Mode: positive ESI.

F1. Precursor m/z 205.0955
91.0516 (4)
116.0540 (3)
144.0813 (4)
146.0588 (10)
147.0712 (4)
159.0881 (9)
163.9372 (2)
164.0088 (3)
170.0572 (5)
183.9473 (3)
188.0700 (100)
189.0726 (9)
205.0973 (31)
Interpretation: [M+H]+, C11H12N2O2, NC(Cc1c[nH]c2ccccc12)C(=O)O, Tryptophan [level 2] The isomer O=C(O)CNCc1c[nH]c2ccccc12 fits about as well. (Organoheterocyclic compounds / Indoles and derivatives). RT = 1.8 min.
Peaks:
- 144.0813 = C10H10N+ (loss of CH3NO2)
- 146.0588 = C9H8NO+ (loss of C2H5NO)
- 188.0700 = C11H10NO2+ (loss of NH3)
- 205.0973 = C11H13N2O2+ precursor

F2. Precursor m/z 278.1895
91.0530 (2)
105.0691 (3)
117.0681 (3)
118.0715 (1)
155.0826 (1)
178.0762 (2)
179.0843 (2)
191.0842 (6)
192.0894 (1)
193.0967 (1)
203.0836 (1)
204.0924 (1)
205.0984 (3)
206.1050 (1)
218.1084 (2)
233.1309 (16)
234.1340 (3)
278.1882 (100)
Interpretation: Composition C20H24N+; not identified further. Likely class: Dibenzocycloheptenes. Estimated probability 1.00. RT = 4.2 min.
Peaks:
- 91.0530 = C7H7+
- 105.0691 = C8H9+
- 179.0843 = C14H11+ (loss of C6H13N)
- 191.0842 = C15H11+ (loss of C5H13N)
- 218.1084 = C17H14+•
- 233.1309 = C18H17+ (loss of C2H7N)
- 278.1882 = C20H24N+ precursor

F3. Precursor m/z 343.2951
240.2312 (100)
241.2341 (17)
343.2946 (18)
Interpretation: Composition C19H39N2O3+; not identified further. Likely class: Carboxylic acids and derivatives. Estimated probability 1.00. RT = 4.7 min.
Peaks:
- 240.2312 = C15H30NO+
- 343.2946 = C19H39N2O3+ precursor

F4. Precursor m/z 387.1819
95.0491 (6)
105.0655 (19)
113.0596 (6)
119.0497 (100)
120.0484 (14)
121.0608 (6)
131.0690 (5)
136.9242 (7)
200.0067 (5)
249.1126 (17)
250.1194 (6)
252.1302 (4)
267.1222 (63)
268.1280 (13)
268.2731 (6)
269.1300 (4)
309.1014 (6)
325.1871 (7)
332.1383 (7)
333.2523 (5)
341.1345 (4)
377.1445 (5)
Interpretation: Likely formula C22H26O6 ([M+H]+, ion C22H27O6+). Likely class: Benzene and substituted derivatives. Estimated probability 0.93. RT = 5.2 min.
Peaks:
- 95.0491 = C6H7O+
- 113.0596 = C6H9O2+
- 119.0497 = C8H7O+
- 131.0690 = C6H11O3+
- 249.1126 = C14H17O4+
- 267.1222 = C14H19O5+
Structure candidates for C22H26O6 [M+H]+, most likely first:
- Cc1ccc(C2OC3COC(c4ccc(C)cc4)OC3C(C(O)CO)O2)cc1: 0.25
- Cc1ccc(C2OCC(C(O)C(O)C3COC(c4ccc(C)cc4)O3)O2)cc1: 0.15
- other: 0.60

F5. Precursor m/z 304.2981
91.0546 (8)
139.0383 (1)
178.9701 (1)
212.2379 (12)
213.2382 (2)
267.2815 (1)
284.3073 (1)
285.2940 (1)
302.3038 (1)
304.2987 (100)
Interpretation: [M]+ of C21H38N: Benzododecinium, CCCCCCCCCCCC[N+](C)(C)Cc1ccccc1, or an isomer much like it. Likely class: Benzene and substituted derivatives. Estimated probability 0.95. RT = 5.7 min.
Peaks:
- 91.0546 = C7H7+
- 212.2379 = C14H30N+ (loss of C7H8)
- 304.2987 = C21H38N+ precursor
Structure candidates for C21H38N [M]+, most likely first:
- Benzododecinium, CCCCCCCCCCCC[N+](C)(C)Cc1ccccc1: 0.95
- other: 0.05

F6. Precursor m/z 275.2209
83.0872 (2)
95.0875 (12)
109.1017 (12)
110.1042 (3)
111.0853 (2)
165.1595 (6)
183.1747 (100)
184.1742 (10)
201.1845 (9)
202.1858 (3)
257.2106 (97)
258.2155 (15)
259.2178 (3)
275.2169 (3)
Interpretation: Lipid MG 12:0 (C15H30O4, [M+H]+); chains and positions are not fixed. Estimated probability 0.92. RT = 5.8 min.
Peaks:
- 109.1017 = C8H13+
- 183.1747 = C12H23O+ (loss of C3H8O3)
- 201.1845 = C12H25O2+ (loss of C3H6O2)
- 257.2106 = C15H29O3+ (loss of H2O)

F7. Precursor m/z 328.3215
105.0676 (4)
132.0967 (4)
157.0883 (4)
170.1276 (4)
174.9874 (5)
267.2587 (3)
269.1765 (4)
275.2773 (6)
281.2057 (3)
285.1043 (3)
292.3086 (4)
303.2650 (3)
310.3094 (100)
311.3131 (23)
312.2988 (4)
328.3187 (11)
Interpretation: Composition C20H42NO2+; not identified further. Estimated probability 0.95. RT = 6.0 min.
Peaks:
- 310.3094 = C20H40NO+ (loss of H2O)
- 328.3187 = C20H42NO2+ precursor
Structure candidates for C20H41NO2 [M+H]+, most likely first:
- N,N-Dimethylsphingosine, CCCCCCCCCCCCCC=CC(O)C(CO)N(C)C: 0.06
- NAE 18:0, CCCCCCCCCCCCCCCCCC(=O)NCCO: 0.03
- 6-(tetradecylamino)hexanoic acid, CCCCCCCCCCCCCCNCCCCCC(=O)O: 0.03
- other: 0.88

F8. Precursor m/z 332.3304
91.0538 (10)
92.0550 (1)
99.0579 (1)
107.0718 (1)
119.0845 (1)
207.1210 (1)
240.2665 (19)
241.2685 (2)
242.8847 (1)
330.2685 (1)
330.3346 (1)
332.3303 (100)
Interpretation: [M]+ of C23H42N: Benzyl-dimethyl-tetradecylammonium, CCCCCCCCCCCCCC[N+](C)(C)Cc1ccccc1, or an isomer much like it. Likely class: Benzene and substituted derivatives. Estimated probability 0.95. RT = 6.2 min.
Peaks:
- 91.0538 = C7H7+
- 119.0845 = C9H11+
- 240.2665 = C16H34N+ (loss of C7H8)
- 332.3303 = C23H42N+ precursor
Structure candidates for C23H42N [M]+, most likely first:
- Benzyl-dimethyl-tetradecylammonium, CCCCCCCCCCCCCC[N+](C)(C)Cc1ccccc1: 0.95
- other: 0.05

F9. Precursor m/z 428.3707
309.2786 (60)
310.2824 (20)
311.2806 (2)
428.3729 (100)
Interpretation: Composition C25H50NO4+; not identified further. Estimated probability 0.98. RT = 6.2 min.
Peaks:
- 309.2786 = C20H37O2+
- 428.3729 = C25H50NO4+ precursor
Structure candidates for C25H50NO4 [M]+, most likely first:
- CCCCCCCCC=CCCCCCCCC(=O)OCC[N+](C)(CCO)CCO: 0.23
- other: 0.77

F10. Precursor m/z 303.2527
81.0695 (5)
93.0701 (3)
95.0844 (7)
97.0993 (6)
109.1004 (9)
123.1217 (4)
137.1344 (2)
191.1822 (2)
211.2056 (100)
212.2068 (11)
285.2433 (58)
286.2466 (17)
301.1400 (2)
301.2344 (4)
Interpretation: MG 14:0, C17H34O4, [M+H]+ (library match). The spectrum gives chain length, not branching or attachment site. Compound class: monoacylglycerol. RT = 6.5 min.
Peaks:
- 81.0695 = C6H9+
- 95.0844 = C7H11+
- 109.1004 = C8H13+
- 211.2056 = C14H27O+ (loss of C3H8O3)
- 285.2433 = C17H33O3+ (loss of H2O)

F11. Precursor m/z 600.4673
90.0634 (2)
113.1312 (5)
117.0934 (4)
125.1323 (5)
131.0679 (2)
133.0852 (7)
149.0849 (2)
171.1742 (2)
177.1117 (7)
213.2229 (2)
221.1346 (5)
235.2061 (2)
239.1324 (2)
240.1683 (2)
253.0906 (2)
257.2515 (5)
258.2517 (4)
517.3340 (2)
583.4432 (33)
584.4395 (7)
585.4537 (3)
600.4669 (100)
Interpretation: Composition C30H66NO10+; not identified further. Likely class: Organooxygen compounds. Estimated probability 0.97. RT = 6.6 min.
Peaks:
- 113.1312 = C8H17+
- 125.1323 = C9H17+
- 133.0852 = C6H13O3+
- 171.1742 = C11H23O+
- 177.1117 = C8H17O4+
- 235.2061 = C16H27O+
- 253.0906 = C9H17O8+
- 583.4432 = C30H63O10+ (loss of NH3)
- 584.4395 = C29H62NO10+ (loss of CH4)
- 600.4669 = C30H66NO10+ precursor

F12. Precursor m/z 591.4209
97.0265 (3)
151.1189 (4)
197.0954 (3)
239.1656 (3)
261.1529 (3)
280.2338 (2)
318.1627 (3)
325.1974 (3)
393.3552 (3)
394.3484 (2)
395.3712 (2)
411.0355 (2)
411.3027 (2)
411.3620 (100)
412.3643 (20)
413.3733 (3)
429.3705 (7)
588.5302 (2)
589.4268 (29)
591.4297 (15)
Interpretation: Likely formula C35H58O7 ([M+H]+, ion C35H59O7+). Estimated probability 0.92. RT = 7.2 min.
Peaks:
- 411.3620 = C29H47O+
- 429.3705 = C29H49O2+
Structure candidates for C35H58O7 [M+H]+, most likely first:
- CCC(CCC(C)C1CCC2C3C(=O)C=C4CC(OC5OC(CO)C(O)C(O)C5O)CCC4(C)C3CCC12C)C(C)C: 0.47
- other: 0.53

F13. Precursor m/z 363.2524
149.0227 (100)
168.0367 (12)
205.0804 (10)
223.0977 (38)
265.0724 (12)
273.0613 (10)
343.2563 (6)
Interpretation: Composition C22H35O4+; not identified further. Likely class: Benzene and substituted derivatives. Estimated probability 0.96. RT = 7.9 min.
Peaks:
- 149.0227 = C8H5O3+
- 223.0977 = C12H15O4+
Structure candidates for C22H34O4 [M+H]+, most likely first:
- Butyl decyl phthalate, CCCCCCCCCCOC(=O)c1ccccc1C(=O)OCCCC: 0.19
- Diheptyl phthalate, CCCCCCCOC(=O)c1ccccc1C(=O)OCCCCCCC: 0.04
- CCCCC(CCC(C)C)OC(=O)c1ccccc1C(=O)OCC(C)C: 0.04
- Diisoheptyl phthalate, CC(C)CCCCOC(=O)c1ccccc1C(=O)OCCCCC(C)C: 0.03
- other: 0.70

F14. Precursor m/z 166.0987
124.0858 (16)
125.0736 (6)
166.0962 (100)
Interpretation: Composition C8H12N3O+; not identified further. Likely class: Organonitrogen compounds. Estimated probability 1.00. RT = 9.5 min.
Peaks:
- 124.0858 = C6H10N3+ (loss of C2H2O)
- 166.0962 = C8H12N3O+ precursor

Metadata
Sample origin: Homo sapiens
MS platform: maXis
Preparation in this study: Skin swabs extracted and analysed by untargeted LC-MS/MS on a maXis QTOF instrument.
Clinical group: healthy
Material: skin swab
Data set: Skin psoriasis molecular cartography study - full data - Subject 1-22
Keywords: Skin, Psoriasis
